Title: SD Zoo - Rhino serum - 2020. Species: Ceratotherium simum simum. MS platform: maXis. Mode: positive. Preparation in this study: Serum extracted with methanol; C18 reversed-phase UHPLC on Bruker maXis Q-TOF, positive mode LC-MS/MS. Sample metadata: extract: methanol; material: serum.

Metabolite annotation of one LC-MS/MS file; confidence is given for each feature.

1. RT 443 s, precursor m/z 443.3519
# minor
95.0868 [C7H11+], 107.0868 [C8H11+], 109.1013 [C8H13+], 119.0858, 133.1023 [C10H13+], 135.1179 [C10H15+], 147.1165, 161.1333 [C12H17+], 163.1483, 175.1482, 187.1503, 190.1673, 191.1804, 201.1647 [C15H21+], 204.1830, 379.3359
# moderate
121.1026 [C9H13+], 149.1329 [C11H17+], 178.1683, 189.1637, 203.1800 [C15H23+]
# major
177.1645 [C13H21+]
Likely formula C29H46O3 ([M+H]+, ion C29H47O3+). Class: Prenol lipids. Confidence 0.86.

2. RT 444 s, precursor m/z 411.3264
# minor
95.0860 [C7H11+], 105.0709 [C8H9+], 107.0862 [C8H11+], 109.1018 [C8H13+], 119.0863 [C9H11+], 121.1020 [C9H13+], 133.1024 [C10H13+], 147.1181 [C11H15+], 161.1325, 175.1120 [C12H15O+], 175.1481, 177.1641 [C13H21+], 189.1292 [C13H17O+], 189.1642 [C14H21+], 203.1785, 204.1473, 205.1588, 218.1634, 368.2703
# moderate
203.1438 [C14H19O+], 217.1594 [C15H21O+ (loss of C13H22O)]
# major
411.3261 [C28H43O2+ precursor]
The ion is C28H43O2+. Confidence 0.99.

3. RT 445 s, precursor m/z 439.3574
# moderate
95.0873, 107.0845, 109.1023 [C8H13+], 121.1008, 133.1009, 135.1174 [C10H15+], 139.1112, 145.1010, 147.1180 [C11H15+], 149.1328 [C11H17+], 159.1163, 161.1334 [C12H17+], 171.1180 [C13H15+], 173.1342 [C13H17+], 175.1495 [C13H19+], 189.1643 [C14H21+], 201.1650 [C15H21+], 203.1800 [C15H23+], 219.1742, 227.1795 [C17H23+], 245.1893
# major
177.1648 [C13H21+]
The ion is C30H47O2+. Class: Prenol lipids. Confidence 1.00.

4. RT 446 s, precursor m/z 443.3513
# minor
109.1026 [C8H13+], 119.0866 [C9H11+], 135.0822, 145.1010, 161.1336 [C12H17+], 175.1495 [C13H19+], 199.1494, 201.1643 [C15H21+], 204.1803, 215.1786, 249.1869, 441.3362
# moderate
95.0853 [C7H11+], 107.0882, 121.1013 [C9H13+], 133.1023 [C10H13+], 135.1150, 147.1192, 178.1662, 189.1644 [C14H21+], 203.1803 [C15H23+]
# major
177.1644 [C13H21+]
Level 3: related to the [M+H]+ ion of 3-Hydroxy-11-ursen-28,13-olide, CC1CCC23CCC4(C)C5(C)CCC6C(C)(C)C(O)CCC6(C)C5C=CC4(OC2=O)C3C1C, with -C (-12.0000 Da). Likely C29H46O3, observed as [M+H]+. Treat the relationship as a lead only.

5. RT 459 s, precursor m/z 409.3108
# minor
107.0866 [C8H11+], 109.1013 [C8H13+], 121.1024 [C9H13+], 133.0647 [C9H9O+], 135.0807 [C9H11O+], 137.0968 [C9H13O+], 147.1178 [C11H15+], 161.1331 [C12H17+], 163.1496 [C12H19+], 175.1124 [C12H15O+], 177.1294 [C12H17O+], 187.1485 [C14H19+], 189.1288 [C13H17O+], 189.1647 [C14H21+], 201.1652 [C15H21+], 204.1474, 205.1584, 218.1627, 243.1763 [C17H23O+ (loss of C11H18O)]
# moderate
203.1437 [C14H19O+], 217.1593 [C15H21O+ (loss of C13H20O)]
# major
409.3101 [C28H41O2+ precursor]
Likely formula C28H40O2 ([M+H]+, ion C28H41O2+). Confidence 0.96.
Ranked candidates for C28H40O2 [M+H]+: 25% CC1CC(=O)CC2(C)C1CCC1(C)C2CC=C2C3=C(CCC(C)(C)C3=O)CCC21C; 13% CC1(C)CC(=O)C2=C(C1)C1=CCC3C(C)(CCC4C(C)(C)C(=O)CCC43C)C1CC2; 62% not listed

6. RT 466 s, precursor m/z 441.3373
# moderate
105.0707 [C8H9+], 107.0861 [C8H11+], 109.1027 [C8H13+], 119.0856 [C9H11+], 121.1020 [C9H13+], 133.1016 [C10H13+], 135.1180 [C10H15+], 145.1023 [C11H13+], 147.1175 [C11H15+], 149.1333 [C11H17+], 161.1346, 163.1485 [C12H19+], 175.1489 [C13H19+], 177.1660, 187.1486 [C14H19+], 191.1430, 191.1803 [C14H23+], 201.1647 [C15H21+], 203.1811 [C15H23+], 215.1792, 395.3337 [C28H43O+ (loss of CH2O2)]
# major
189.1640 [C14H21+]
The ion is C29H45O3+. Confidence 1.00.

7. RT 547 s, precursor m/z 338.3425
# moderate
69.0716, 81.0711 [C6H9+], 93.0708 [C7H9+], 97.0658 [C6H9O+], 111.1179 [C8H15+], 125.0968 [C8H13O+], 128.1078 [C7H14NO+], 139.1123 [C9H15O+ (loss of C13H29N)], 163.1489 [C12H19+ (loss of C10H25NO)], 303.3044
# major
83.0867 [C6H11+], 95.0867 [C7H11+], 97.1021 [C7H13+], 100.0769 [C5H10NO+], 107.0865 [C8H11+], 109.1021 [C8H13+], 111.0814 [C7H11O+], 114.0921 [C6H12NO+], 121.1020 [C9H13+], 135.1176 [C10H15+], 149.1330 [C11H17+ (loss of C11H27NO)], 338.3416 [C22H44NO+ precursor]
The ion is C22H44NO+. Confidence 1.00.

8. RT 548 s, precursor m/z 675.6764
# minor
95.0862, 97.1016 [C7H13+], 109.1019, 111.1164, 114.0921, 121.1021, 125.1341, 128.1073 [C7H14NO+], 135.1175 [C10H15+], 142.1245, 149.1330 [C11H17+], 156.1390 [C9H18NO+], 163.1490, 212.2008, 226.2170, 254.2498, 268.2632, 322.3177
# moderate
303.3052 [C22H39+], 321.3163 [C22H41O+], 339.3463
# major
338.3425 [C22H44NO+]
The ion is C44H87N2O2+. Class: Fatty Acyls. Confidence 0.99.

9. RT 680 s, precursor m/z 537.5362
# minor
123.0432, 137.0583, 179.0671, 181.0853, 193.0845, 195.0993, 197.0795, 221.1159, 223.0952, 235.1318, 237.1109, 267.1227, 284.2892, 293.1397, 295.1524, 300.3106, 307.1557, 535.2850
# moderate
281.2960 [C18H37N2+], 283.2830, 299.3063 [C18H39N2O+]
# major
282.2794 [C18H36NO+]
Likely formula C34H68N2O2 ([M+H]+, ion C34H69N2O2+). Confidence 0.99.
Ranked candidates for C34H68N2O2 [M+H]+: 49% N-[2-(hexadecanoylamino)ethyl]hexadecanamide, CCCCCCCCCCCCCCCC(=O)NCCNC(=O)CCCCCCCCCCCCCCC; 51% not listed
